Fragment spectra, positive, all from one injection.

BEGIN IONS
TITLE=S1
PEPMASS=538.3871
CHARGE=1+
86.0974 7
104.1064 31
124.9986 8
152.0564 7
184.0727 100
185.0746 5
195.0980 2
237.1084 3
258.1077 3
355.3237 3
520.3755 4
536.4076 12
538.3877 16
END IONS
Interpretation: Level 3: LPC 19:0 | C27H56NO7P | [M+H]+. RT = 8.0 min.
Assigned peaks: 538.3877: C27H57NO7P+ precursor; 124.9986: C2H6O4P+; 104.1064: C5H14NO+

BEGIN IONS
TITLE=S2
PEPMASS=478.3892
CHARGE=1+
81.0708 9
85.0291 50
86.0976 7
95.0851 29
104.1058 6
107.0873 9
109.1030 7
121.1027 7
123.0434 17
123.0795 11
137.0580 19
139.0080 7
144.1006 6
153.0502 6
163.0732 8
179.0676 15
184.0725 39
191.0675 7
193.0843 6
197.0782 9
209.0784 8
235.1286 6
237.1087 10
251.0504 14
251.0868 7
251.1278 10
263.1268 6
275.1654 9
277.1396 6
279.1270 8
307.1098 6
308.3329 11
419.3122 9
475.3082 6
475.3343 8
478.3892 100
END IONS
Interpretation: Fragments are those of a acylcarnitine. Mass fits CAR 22:3, C29H51NO4, as [M+H]+. RT = 8.2 min.
Assigned peaks: 478.3892: C29H52NO4+ precursor; 251.1278: C14H19O4+; 144.1006: C7H14NO2+; 123.0795: C8H11O+; 123.0434: C7H7O2+; 104.1058: C5H14NO+; 95.0851: C7H11+; 85.0291: C4H5O2+

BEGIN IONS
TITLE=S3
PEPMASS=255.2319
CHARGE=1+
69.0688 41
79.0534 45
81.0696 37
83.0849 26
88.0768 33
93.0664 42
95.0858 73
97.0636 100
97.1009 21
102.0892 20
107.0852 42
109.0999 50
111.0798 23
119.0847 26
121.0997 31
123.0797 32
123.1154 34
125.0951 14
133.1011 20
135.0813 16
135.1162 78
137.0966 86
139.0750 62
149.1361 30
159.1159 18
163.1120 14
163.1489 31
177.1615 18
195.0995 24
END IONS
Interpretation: Composition C16H31O2+; not identified further. RT = 8.3 min.
Assigned peaks: 137.0966: C9H13O+; 135.1162: C10H15+; 133.1011: C10H13+; 125.0951: C8H13O+; 123.0797: C8H11O+; 119.0847: C9H11+; 111.0798: C7H11O+; 109.0999: C8H13+; 107.0852: C8H11+; 97.1009: C7H13+; 97.0636: C6H9O+; 95.0858: C7H11+; 83.0849: C6H11+; 81.0696: C6H9+; 79.0534: C6H7+; 69.0688: C5H9+

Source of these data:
Source given for the study: Homo sapiens
Acquired on: maXis
Study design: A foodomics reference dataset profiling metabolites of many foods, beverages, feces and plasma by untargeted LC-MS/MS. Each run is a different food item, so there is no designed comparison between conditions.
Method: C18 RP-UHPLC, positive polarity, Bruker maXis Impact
Extract: ethanol
Material: anchovies
Title: CIAO C18-LC-MS/MS Positive Polarity
MassIVE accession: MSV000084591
